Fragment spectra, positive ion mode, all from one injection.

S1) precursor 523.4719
strong (>30%): 81.070 [C6H9+] 95.086 [C7H11+] 523.472 [C33H63O4+ (precursor)]
medium (5-30%): 83.086 [C6H11+] 85.101 [C6H13+] 97.101 [C7H13+] 109.101 [C8H13+] 111.117 [C8H15+] 123.117 [C9H15+] 125.133 [C9H17+] 137.133 [C10H17+]
weak (<5%): 79.054 85.065 151.148 [C11H19+] 207.211 [C15H27+] 225.222 [C15H29O+] 447.347 448.351
Which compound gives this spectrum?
Ion formula probably C33H63O4+. (p = 0.66). Eluted at 5.1 min.

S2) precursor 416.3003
strong (>30%): 84.044 [C4H6NO+] 102.055 [C4H8NO2+] 130.050 [C5H8NO3+] 148.061 [C5H10NO4+] 327.272
medium (5-30%): 90.055 [C3H8NO2+] 95.086 [C7H11+] 147.076 281.267 299.277 398.290 [C22H40NO5+ (H2O lost)]
weak (<5%): 81.070 [C6H9+] 97.101 [C7H13+] 101.071 119.085 121.101 [C9H13+] 233.226 [C17H29+] 352.284
Annotation?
Likely formula C22H41NO6 ([M+H]+, ion C22H42NO6+). (p = 0.96). Eluted at 5.3 min.
Chance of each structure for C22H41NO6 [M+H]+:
- 19% CCCCCCCCCCCCCCC(O)CC(=O)NC(CCC(=O)O)C(=O)O (in silico)
- 81% not listed

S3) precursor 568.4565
strong (>30%): 311.294 [C20H39O2+] 368.352 [C23H46NO2+] 568.456 [C33H62NO6+ (precursor)]
medium (5-30%): 81.070 [C6H9+] 89.060 102.091 [C5H12NO+] 123.117 [C9H15+]
weak (<5%): 84.081 [C5H10N+] 298.311 394.370 [C25H48NO2+]
Annotation?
Likely formula C33H61NO6 ([M+H]+, ion C33H62NO6+). (p = 0.97). Eluted at 5.8 min.
Chance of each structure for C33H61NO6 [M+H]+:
- 22% CCCCCCCCCCCCCCCCCC(=O)OCCN1C(C)(C)CC(OC(=O)CCC(=O)O)CC1(C)C (in silico)
- 78% not listed

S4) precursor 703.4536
strong (>30%): 195.003 [C3H9NaO6P+]
medium (5-30%): 95.086 [C7H11+] 509.457 [C32H61O4+] 703.459 [C35H69NaO10P+ (precursor)]
weak (<5%): 81.070 85.101 97.101 109.101 176.993 531.438
Which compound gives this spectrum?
Likely formula C35H69O10P ([M+Na]+, ion C35H69NaO10P+). (p = 0.96). Eluted at 7.7 min.

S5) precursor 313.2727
strong (>30%): 313.273 [C19H37O3+ (precursor)]
medium (5-30%): 81.070 [C6H9+] 83.086 [C6H11+] 85.101 [C6H13+] 95.086 [C7H11+] 97.101 [C7H13+] 109.101 [C8H13+] 123.117 [C9H15+] 257.247 [C16H33O2+ (C3H4O lost)]
weak (<5%): 89.060 103.075 [C5H11O2+] 111.117 [C8H15+] 125.132 [C9H17+] 137.133 [C10H17+] 151.148 [C11H19+] 239.237 272.294 298.273
Annotation?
Ion formula C19H37O3+; adduct and structure open. Class: Glycerolipids. (p = 1.00). Eluted at 5.1 min.

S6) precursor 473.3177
strong (>30%): 249.067 [C13H14O3P+] 305.130 [C17H22O3P+] 361.193 [C21H30O3P+] 417.256 [C25H38O3P+ (C4H8 lost)]
medium (5-30%): 473.312
Which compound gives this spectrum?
Likely formula C29H45O3P ([M+H]+, ion C29H46O3P+). Class: Benzene and substituted derivatives. (p = 0.93). Eluted at 6.0 min.
Chance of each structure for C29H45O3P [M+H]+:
- 25% CC(C)(C)c1ccc(OP(C)(=O)Oc2ccc(C(C)(C)C)cc2C(C)(C)C)c(C(C)(C)C)c1
- 14% bis(2,4-ditert-butylphenyl) methyl phosphite, COP(Oc1ccc(C(C)(C)C)cc1C(C)(C)C)Oc1ccc(C(C)(C)C)cc1C(C)(C)C
- 11% Cc1cc(C(C)(C)C)c(OP(O)Oc2ccc(C(C)(C)C)cc2C(C)(C)C)c(C(C)(C)C)c1
- 50% not listed

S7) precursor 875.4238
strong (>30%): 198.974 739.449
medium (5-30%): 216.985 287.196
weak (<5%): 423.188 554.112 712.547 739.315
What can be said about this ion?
Unknown. Eluted at 6.4 min.

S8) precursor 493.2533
strong (>30%): 195.003 [C3H9NaO6P+] 299.258 [C18H35O3+] 493.254 [C21H43NaO9P+ (precursor)]
medium (5-30%): 95.086 [C7H11+] 176.992 [C3H7NaO5P+] 401.206 [C18H35NaO6P+ (C3H8O3 lost)] 475.243 [C21H41NaO8P+ (H2O lost)]
weak (<5%): 81.070 [C6H9+] 83.086 85.101 97.101 109.101 269.039 [C6H15NaO8P+] 339.251 419.217
Annotation?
Lipid LPG 15:0 (C21H43O9P, [M+Na]+); chains and positions are not fixed. (p = 0.94). Eluted at 4.9 min.

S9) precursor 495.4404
strong (>30%): 81.070 [C6H9+] 95.086 [C7H11+] 97.101 [C7H13+] 495.441 [C31H59O4+ (precursor)]
medium (5-30%): 83.086 [C6H11+] 85.101 [C6H13+] 109.101 [C8H13+] 111.117 [C8H15+] 123.117 [C9H15+]
weak (<5%): 83.997 101.011 125.132 [C9H17+] 137.132 [C10H17+] 151.148 [C11H19+] 179.179 195.003 283.321 447.351
Annotation?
Ion formula probably C31H59O4+. (p = 0.80). Eluted at 5.3 min.

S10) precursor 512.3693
strong (>30%): 115.087 [C5H11N2O+]
medium (5-30%): 84.045 [C4H6NO+] 102.055 [C4H8NO2+] 268.263 [C17H34NO+] 370.296 [C21H40NO4+] 398.290 [C22H40NO5+]
weak (<5%): 97.076 226.119
What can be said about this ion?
Likely formula C27H49N3O6 ([M+H]+, ion C27H50N3O6+). Class: Carboxylic acids and derivatives. (p = 0.92). Eluted at 5.2 min.
Chance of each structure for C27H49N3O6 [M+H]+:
- 6% CCCCCCCCCCCCCCC(O)CC(=O)NC(CCC(=O)O)C(=O)N1CCCC1C(N)=O (in silico)
- 4% CCCCCCCCCCCCCCC(O)CC(=O)NC(CCC(=O)O)C(=O)NC1CCCNC1=O (in silico)
- 90% not listed

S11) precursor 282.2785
strong (>30%): 282.278 [C18H36NO+ (precursor)]
medium (5-30%): 81.070 [C6H9+] 83.086 [C6H11+] 95.085 [C7H11+] 97.065 [C6H9O+] 97.101 [C7H13+] 100.076 [C5H10NO+] 109.101 [C8H13+] 111.080 [C7H11O+] 111.117 [C8H15+] 114.091 [C6H12NO+] 121.101 [C9H13+] 128.107 [C7H14NO+] 134.096 135.117 [C10H15+] 149.132 [C11H17+] 247.242 [C18H31+ (H2O + NH3 lost)] 265.252 [C18H33O+ (NH3 lost)]
Which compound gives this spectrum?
Lipid FA 18:1 amide (C18H35NO, [M+H]+), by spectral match. Double-bond position and branching are not determined. Class: fatty acid amide. Eluted at 5.7 min.

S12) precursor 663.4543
strong (>30%): 383.141 [C22H24O4P+] 439.204 [C26H32O4P+] 495.266 [C30H40O4P+] 551.329 [C34H48O4P+] 607.392 [C38H56O4P+ (C4H8 lost)]
medium (5-30%): 327.078 663.458 [C42H64O4P+ (precursor)]
What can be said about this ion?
C42H63O4P, seen as [M+H]+. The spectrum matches Tris(2,4-di-tert-butylphenyl)phosphate, CC(C)(C)c1ccc(OP(=O)(Oc2ccc(C(C)(C)C)cc2C(C)(C)C)Oc2ccc(C(C)(C)C)cc2C(C)(C)C)c(C(C)(C)C)c1 (MSI level 2). Eluted at 7.6 min.

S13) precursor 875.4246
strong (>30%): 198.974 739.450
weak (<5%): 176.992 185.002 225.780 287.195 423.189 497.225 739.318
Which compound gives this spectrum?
Not annotated. Eluted at 6.3 min.

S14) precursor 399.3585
strong (>30%): 84.081 [C5H10N+]
medium (5-30%): 84.045 [C4H6NO+] 102.055 [C4H8NO2+] 130.086 [C6H12NO2+] 147.113 [C6H15N2O2+] 336.326 [C22H42NO+ (CH5NO2 lost)] 399.358 [C23H47N2O3+ (precursor)]
weak (<5%): 103.058 129.102 [C6H13N2O+]
Annotation?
[M+H]+ of C23H46N2O3: 5-amino-2-(octadecanoylamino)pentanoic acid, CCCCCCCCCCCCCCCCCC(=O)NC(CCCN)C(=O)O, or an isomer much like it. (p = 0.91). Eluted at 5.2 min.

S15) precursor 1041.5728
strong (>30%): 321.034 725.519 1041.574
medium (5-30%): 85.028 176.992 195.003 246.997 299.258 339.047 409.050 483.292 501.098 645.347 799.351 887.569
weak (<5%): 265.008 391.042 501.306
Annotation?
Not annotated. Eluted at 5.5 min.

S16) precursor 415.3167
strong (>30%): 119.086 [C9H11+] 415.319 [C22H43N2O5+ (precursor)]
medium (5-30%): 90.055 [C3H8NO2+] 147.076 [C5H11N2O3+] 280.263 [C18H34NO+] 298.273 [C18H36NO2+] 326.269 [C19H36NO3+ (C3H7NO2 lost)]
weak (<5%): 83.086 [C6H11+] 87.031 95.086 [C7H11+] 97.101 [C7H13+] 236.968 271.284 379.763 381.011 385.307 [C21H41N2O4+ (CH2O lost)]
Which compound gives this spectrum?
Formula only (level 4): C22H42N2O5, [M+H]+. Eluted at 5.3 min.

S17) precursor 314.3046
strong (>30%): 297.278 [C19H37O2+ (NH3 lost)] 314.304 [C19H40NO2+ (precursor)]
medium (5-30%): 81.070 [C6H9+] 85.101 [C6H13+] 95.085 [C7H11+] 109.101 [C8H13+] 272.297 296.293
weak (<5%): 89.904 97.101 [C7H13+] 106.890 123.117 [C9H15+] 142.056 181.024 225.895 228.771
What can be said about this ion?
[M+H]+ of Heptadecanoyl Ethanolamide (C19H39NO2); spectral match. CCCCCCCCCCCCCCCCC(=O)NCCO The spectrum does not place double bonds or branches. Compound class: Organic nitrogen compounds > Organonitrogen compounds. Eluted at 5.6 min.

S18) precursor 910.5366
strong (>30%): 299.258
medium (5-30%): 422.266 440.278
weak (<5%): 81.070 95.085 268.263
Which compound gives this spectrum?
Not annotated. Eluted at 5.0 min.

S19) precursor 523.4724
strong (>30%): 81.070 [C6H9+] 95.086 [C7H11+] 523.472 [C33H63O4+ (precursor)]
medium (5-30%): 83.086 [C6H11+] 85.101 [C6H13+] 97.101 [C7H13+] 109.101 [C8H13+] 111.117 [C8H15+] 123.117 [C9H15+] 137.133 [C10H17+]
weak (<5%): 85.065 99.081 125.132 [C9H17+] 151.148 [C11H19+] 207.211 [C15H27+] 225.222 [C15H29O+] 447.347 448.350
Identity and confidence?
Ion formula probably C33H63O4+. (p = 0.66). Eluted at 7.7 min.

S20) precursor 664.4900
strong (>30%): 523.472 [C33H63O4+]
medium (5-30%): 81.070 [C6H9+] 83.086 [C6H11+] 85.101 [C6H13+] 95.086 [C7H11+] 97.101 [C7H13+] 109.101 [C8H13+] 111.117 [C8H15+] 123.117 [C9H15+] 268.263 [C17H34NO+] 440.206 496.270 552.332
weak (<5%): 137.133 299.258 439.204 495.266 608.396
Which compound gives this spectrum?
Fragments are those of a phosphatidylethanolamine. Mass fits PE 30:0, C35H70NO8P, as [M+H]+. Only the total of carbons and double bonds is known. Eluted at 5.5 min.

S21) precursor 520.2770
strong (>30%): 115.087 [C5H11N2O+] 226.119 [C10H16N3O3+]
medium (5-30%): 84.044 [C4H6NO+] 86.097 [C5H12N+] 101.071 [C4H9N2O+] 132.102 [C6H14NO2+] 136.076 [C8H10NO+] 198.124 [C9H16N3O2+] 246.124 [C13H16N3O2+] 247.108 [C13H15N2O3+] 295.165 [C15H23N2O4+] 389.182 [C19H25N4O5+] 405.214 [C20H29N4O5+] 503.250 [C25H35N4O7+ (NH3 lost)] 520.276 [C25H38N5O7+ (precursor)]
weak (<5%): 264.134 274.118 [C14H16N3O3+] 423.225
Annotation?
Likely formula C25H37N5O7 ([M+H]+, ion C25H38N5O7+). (p = 1.00). Eluted at 4.9 min.

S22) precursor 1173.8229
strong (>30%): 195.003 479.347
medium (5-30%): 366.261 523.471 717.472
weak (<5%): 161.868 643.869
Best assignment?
Not annotated. Eluted at 5.5 min.

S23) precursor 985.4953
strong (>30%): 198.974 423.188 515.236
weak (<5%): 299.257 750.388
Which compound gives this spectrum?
Unassigned. Eluted at 5.0 min.

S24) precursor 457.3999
strong (>30%): 116.071 [C5H10NO2+] 457.400 [C26H53N2O4+ (precursor)]
medium (5-30%): 112.076 [C6H10NO+] 158.081 [C7H12NO3+] 380.316 [C23H42NO3+ (C3H11NO lost)] 398.327 [C23H44NO4+ (C3H9N lost)]
weak (<5%): 83.086 88.076 [C4H10NO+] 95.086 97.101 114.055 121.101 282.278 334.309
Annotation?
Ion formula C26H53N2O4+; adduct and structure open. (p = 0.99). Eluted at 5.2 min.

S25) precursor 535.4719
strong (>30%): 81.070 [C6H9+] 95.086 [C7H11+] 109.101 [C8H13+] 121.101 [C9H13+] 299.258 [C18H35O3+] 535.472 [C34H63O4+ (precursor)]
medium (5-30%): 79.054 [C6H7+] 83.086 [C6H11+] 85.101 [C6H13+] 93.070 [C7H9+] 97.065 [C6H9O+] 97.101 [C7H13+] 107.086 [C8H11+] 111.117 [C8H15+] 123.117 [C9H15+] 135.117 [C10H15+] 137.133 [C10H17+] 219.211 [C16H27+]
Identity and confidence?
Ion formula C34H63O4+; adduct and structure open. Class: Glycerolipids. (p = 0.99). Eluted at 5.3 min.

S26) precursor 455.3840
strong (>30%): 116.071 [C5H10NO2+] 455.384 [C26H51N2O4+ (precursor)]
medium (5-30%): 158.081 [C7H12NO3+] 378.300 [C23H40NO3+ (C3H11NO lost)] 396.311 [C23H42NO4+ (C3H9N lost)]
weak (<5%): 81.070 [C6H9+] 83.086 [C6H11+] 88.076 [C4H10NO+] 95.086 [C7H11+] 97.101 [C7H13+] 109.101 [C8H13+] 112.076 [C6H10NO+] 114.055 123.117 155.010 299.258 [C18H35O3+] 300.261 301.263
Annotation?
Ion formula C26H51N2O4+; adduct and structure open. Class: Carboxylic acids and derivatives. (p = 1.00). Eluted at 5.0 min.

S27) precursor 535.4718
strong (>30%): 81.070 [C6H9+] 95.086 [C7H11+] 109.101 [C8H13+] 121.101 [C9H13+] 299.258 [C18H35O3+] 535.472 [C34H63O4+ (precursor)]
medium (5-30%): 79.054 [C6H7+] 83.086 [C6H11+] 85.101 [C6H13+] 93.070 [C7H9+] 97.065 [C6H9O+] 97.101 [C7H13+] 107.086 [C8H11+] 111.117 [C8H15+] 123.117 [C9H15+] 135.117 [C10H15+] 137.132 [C10H17+] 149.132 [C11H17+]
Best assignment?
Ion formula C34H63O4+; adduct and structure open. Class: Glycerolipids. (p = 0.99). Eluted at 7.7 min.

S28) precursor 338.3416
strong (>30%): 83.086 [C6H11+] 97.101 [C7H13+] 321.315 [C22H41O+ (NH3 lost)] 338.342 [C22H44NO+ (precursor)]
medium (5-30%): 81.070 [C6H9+] 85.101 [C6H13+] 95.086 [C7H11+] 97.065 [C6H9O+] 100.076 [C5H10NO+] 107.086 [C8H11+] 109.101 [C8H13+] 111.081 [C7H11O+] 111.117 [C8H15+] 114.091 [C6H12NO+] 121.101 [C9H13+] 135.117 [C10H15+] 149.133 [C11H17+] 303.304 [C22H39+ (H2O + NH3 lost)]
What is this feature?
Likely formula C22H43NO ([M+H]+, ion C22H44NO+). Class: Fatty Acyls. (p = 0.96). Eluted at 6.1 min.

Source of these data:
Sample origin: Bacillus subtilis
Acquired on: Q-Exactive
Genotype: surfactin (srf) knockout
Project: SystemWide MS course MZmine-GNPS tutorial Test Data
Repository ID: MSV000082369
